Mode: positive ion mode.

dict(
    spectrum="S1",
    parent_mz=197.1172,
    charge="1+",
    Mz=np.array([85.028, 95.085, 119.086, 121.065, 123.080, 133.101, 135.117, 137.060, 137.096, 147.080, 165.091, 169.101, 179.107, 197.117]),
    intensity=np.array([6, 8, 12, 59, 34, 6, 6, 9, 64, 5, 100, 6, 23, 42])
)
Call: Ion formula C11H17O3+; adduct and structure open. Estimated probability 1.00. RT 5.1 min.
Annotated peaks: 85.028 = C4H5O2+ | 95.085 = C7H11+ | 119.086 = C9H11+ | 121.065 = C8H9O+ | 123.080 = C8H11O+ | 133.101 = C10H13+ | 135.117 = C10H15+ | 137.060 = C8H9O2+ | 137.096 = C9H13O+ | 147.080 = C10H11O+ | 165.091 = C10H13O2+ | 179.107 = C11H15O2+ | 197.117 = C11H17O3+ precursor

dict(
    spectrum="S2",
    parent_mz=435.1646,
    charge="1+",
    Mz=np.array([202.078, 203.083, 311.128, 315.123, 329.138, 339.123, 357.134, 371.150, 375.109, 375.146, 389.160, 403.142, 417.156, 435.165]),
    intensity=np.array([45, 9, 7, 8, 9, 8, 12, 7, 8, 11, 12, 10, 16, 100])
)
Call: Ion formula C22H27O9+; adduct and structure open. Estimated probability 0.98. RT 5.2 min.
Annotated peaks: 311.128 = C19H19O4+ | 315.123 = C18H19O5+ | 329.138 = C19H21O5+ | 339.123 = C20H19O5+ | 357.134 = C20H21O6+ | 371.150 = C21H23O6+ | 389.160 = C21H25O7+ | 435.165 = C22H27O9+ precursor

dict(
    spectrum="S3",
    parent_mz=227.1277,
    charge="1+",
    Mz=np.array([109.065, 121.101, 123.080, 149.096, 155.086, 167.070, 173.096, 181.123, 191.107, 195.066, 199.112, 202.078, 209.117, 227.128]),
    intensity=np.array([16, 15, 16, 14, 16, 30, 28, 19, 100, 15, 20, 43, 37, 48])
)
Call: C12H19O4+; most likely C12H18O4 as [M+H]+. No structure assigned. Estimated probability 0.92. RT 5.2 min.
Annotated peaks: 109.065 = C7H9O+ | 121.101 = C9H13+ | 123.080 = C8H11O+ | 149.096 = C10H13O+ | 155.086 = C12H11+ | 167.070 = C9H11O3+ | 173.096 = C12H13O+ | 181.123 = C11H17O2+ | 191.107 = C12H15O2+ | 209.117 = C12H17O3+ | 227.128 = C12H19O4+ precursor
Possible structures for C12H18O4 [M+H]+ (probability): 12-hydroxyjasmonic acid, O=C(O)CC1CCC(=O)C1CC=CCCO, p=0.06 | something else, p=0.94

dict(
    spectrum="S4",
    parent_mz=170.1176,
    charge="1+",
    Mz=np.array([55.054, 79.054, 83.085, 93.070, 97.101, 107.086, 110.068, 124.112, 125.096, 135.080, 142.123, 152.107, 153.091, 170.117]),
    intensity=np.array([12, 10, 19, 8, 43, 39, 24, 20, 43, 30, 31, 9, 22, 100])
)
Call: Ion formula C9H16NO2+; adduct and structure open. Estimated probability 1.00. RT 5.2 min.
Annotated peaks: 55.054 = C4H7+ | 79.054 = C6H7+ | 83.085 = C6H11+ | 93.070 = C7H9+ | 97.101 = C7H13+ | 107.086 = C8H11+ | 124.112 = C8H14N+ | 125.096 = C8H13O+ | 135.080 = C9H11O+ | 142.123 = C8H16NO+ | 152.107 = C9H14NO+ | 153.091 = C9H13O2+ | 170.117 = C9H16NO2+ precursor

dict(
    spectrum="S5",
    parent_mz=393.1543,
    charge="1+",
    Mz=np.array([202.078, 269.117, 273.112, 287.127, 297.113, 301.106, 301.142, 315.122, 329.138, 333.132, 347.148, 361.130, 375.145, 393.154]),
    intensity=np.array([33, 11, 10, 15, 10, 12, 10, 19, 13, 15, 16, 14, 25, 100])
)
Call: Ion formula C20H25O8+; adduct and structure open. Estimated probability 1.00. RT 5.2 min.
Annotated peaks: 269.117 = C17H17O3+ | 273.112 = C16H17O4+ | 287.127 = C17H19O4+ | 297.113 = C18H17O4+ | 301.106 = C17H17O5+ | 315.122 = C18H19O5+ | 329.138 = C19H21O5+ | 375.145 = C20H23O7+ | 393.154 = C20H25O8+ precursor

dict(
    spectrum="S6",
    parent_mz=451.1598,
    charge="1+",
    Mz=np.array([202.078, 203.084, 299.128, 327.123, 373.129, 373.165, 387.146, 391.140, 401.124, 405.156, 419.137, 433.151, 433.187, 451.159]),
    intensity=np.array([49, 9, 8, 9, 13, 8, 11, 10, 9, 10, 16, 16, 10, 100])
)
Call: Ion formula C22H27O10+; adduct and structure open. Estimated probability 0.91. RT 5.2 min.
Annotated peaks: 299.128 = C18H19O4+ | 327.123 = C19H19O5+ | 373.129 = C20H21O7+ | 373.165 = C21H25O6+ | 401.124 = C21H21O8+ | 405.156 = C21H25O8+ | 451.159 = C22H27O10+ precursor

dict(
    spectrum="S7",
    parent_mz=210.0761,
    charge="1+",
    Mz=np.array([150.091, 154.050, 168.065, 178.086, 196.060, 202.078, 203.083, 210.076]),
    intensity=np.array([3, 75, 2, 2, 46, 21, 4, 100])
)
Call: Tentative composition C10H12NO4+. Estimated probability 0.63. RT 5.2 min.
Annotated peaks: 154.050 = C7H8NO3+ | 196.060 = C9H10NO4+ | 210.076 = C10H12NO4+ precursor

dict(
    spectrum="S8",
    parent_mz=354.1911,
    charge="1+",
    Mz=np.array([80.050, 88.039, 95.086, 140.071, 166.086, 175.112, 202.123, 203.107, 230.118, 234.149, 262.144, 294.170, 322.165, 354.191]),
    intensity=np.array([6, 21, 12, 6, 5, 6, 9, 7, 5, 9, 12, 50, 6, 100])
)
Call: C18H28NO6+; most likely C18H27NO6 as [M+H]+. No structure assigned. Estimated probability 0.97. RT 5.3 min.
Annotated peaks: 80.050 = C5H6N+ | 88.039 = C3H6NO2+ | 95.086 = C7H11+ | 140.071 = C7H10NO2+ | 166.086 = C9H12NO2+ | 175.112 = C12H15O+ | 202.123 = C13H16NO+ | 203.107 = C13H15O2+ | 234.149 = C14H20NO2+ | 262.144 = C15H20NO3+ | 294.170 = C16H24NO4+ | 322.165 = C17H24NO5+ | 354.191 = C18H28NO6+ precursor
Possible structures for C18H27NO6 [M+H]+ (probability): COC(=O)CC1C(C(C)=CC=CC(C)C(=O)OC)CNC1C(=O)OC (in silico), p=0.14 | something else, p=0.86

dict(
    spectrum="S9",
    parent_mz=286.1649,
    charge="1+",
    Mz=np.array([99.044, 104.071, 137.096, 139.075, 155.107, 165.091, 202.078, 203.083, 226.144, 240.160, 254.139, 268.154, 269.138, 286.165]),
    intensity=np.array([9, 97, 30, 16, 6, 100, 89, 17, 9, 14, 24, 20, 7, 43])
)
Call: Ion formula C14H24NO5+; adduct and structure open. Estimated probability 0.99. RT 5.3 min.
Annotated peaks: 99.044 = C5H7O2+ | 104.071 = C4H10NO2+ | 137.096 = C9H13O+ | 139.075 = C8H11O2+ | 155.107 = C9H15O2+ | 165.091 = C10H13O2+ | 226.144 = C12H20NO3+ | 240.160 = C13H22NO3+ | 254.139 = C13H20NO4+ | 268.154 = C14H22NO4+ | 269.138 = C14H21O5+ | 286.165 = C14H24NO5+ precursor

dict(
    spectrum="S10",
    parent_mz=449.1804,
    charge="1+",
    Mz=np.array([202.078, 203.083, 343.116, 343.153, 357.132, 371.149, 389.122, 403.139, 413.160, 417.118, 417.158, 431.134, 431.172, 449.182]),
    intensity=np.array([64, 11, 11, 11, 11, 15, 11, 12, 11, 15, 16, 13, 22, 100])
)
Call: Ion formula C23H29O9+; adduct and structure open. Estimated probability 0.97. RT 5.3 min.
Annotated peaks: 343.153 = C20H23O5+ | 357.132 = C20H21O6+ | 371.149 = C21H23O6+ | 389.122 = C20H21O8+ | 403.139 = C21H23O8+ | 413.160 = C23H25O7+ | 449.182 = C23H29O9+ precursor

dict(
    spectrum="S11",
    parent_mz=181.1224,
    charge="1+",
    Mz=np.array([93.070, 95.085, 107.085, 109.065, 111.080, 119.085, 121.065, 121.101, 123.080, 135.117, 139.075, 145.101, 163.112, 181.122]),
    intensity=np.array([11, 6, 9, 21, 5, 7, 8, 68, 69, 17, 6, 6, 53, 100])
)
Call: Ion formula C11H17O2+; adduct and structure open. Estimated probability 1.00. RT 5.3 min.
Annotated peaks: 93.070 = C7H9+ | 95.085 = C7H11+ | 107.085 = C8H11+ | 109.065 = C7H9O+ | 111.080 = C7H11O+ | 119.085 = C9H11+ | 121.065 = C8H9O+ | 121.101 = C9H13+ | 123.080 = C8H11O+ | 135.117 = C10H15+ | 139.075 = C8H11O2+ | 145.101 = C11H13+ | 163.112 = C11H15O+ | 181.122 = C11H17O2+ precursor

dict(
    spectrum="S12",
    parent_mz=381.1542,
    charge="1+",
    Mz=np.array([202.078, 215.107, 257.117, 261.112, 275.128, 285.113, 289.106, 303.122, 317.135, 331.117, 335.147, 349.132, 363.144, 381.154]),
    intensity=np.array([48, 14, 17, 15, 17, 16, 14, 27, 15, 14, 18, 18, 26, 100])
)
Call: C19H25O8+; most likely C19H24O8 as [M+H]+. No structure assigned. Estimated probability 0.95. RT 5.3 min.
Annotated peaks: 215.107 = C14H15O2+ | 257.117 = C16H17O3+ | 261.112 = C15H17O4+ | 275.128 = C16H19O4+ | 285.113 = C17H17O4+ | 303.122 = C17H19O5+ | 331.117 = C18H19O6+ | 363.144 = C19H23O7+ | 381.154 = C19H25O8+ precursor

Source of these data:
Listed for the study as a whole: Synechococcus, environmental samples
MS platform: Orbitrap Exploris 480
Study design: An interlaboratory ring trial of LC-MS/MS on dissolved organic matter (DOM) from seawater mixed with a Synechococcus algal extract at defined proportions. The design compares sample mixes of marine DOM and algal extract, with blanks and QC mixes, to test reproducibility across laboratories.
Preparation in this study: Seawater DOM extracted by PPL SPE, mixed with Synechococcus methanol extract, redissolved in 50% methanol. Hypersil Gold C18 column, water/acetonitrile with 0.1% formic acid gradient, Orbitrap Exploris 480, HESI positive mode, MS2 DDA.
Sample metadata: method: Pos mode, MS2, Orbitrap Exploris 480, C18; material: DOM extract with medium algal extract (15 ug)
Project: DOM Interlab Ring Trial LCMS - Lab 26
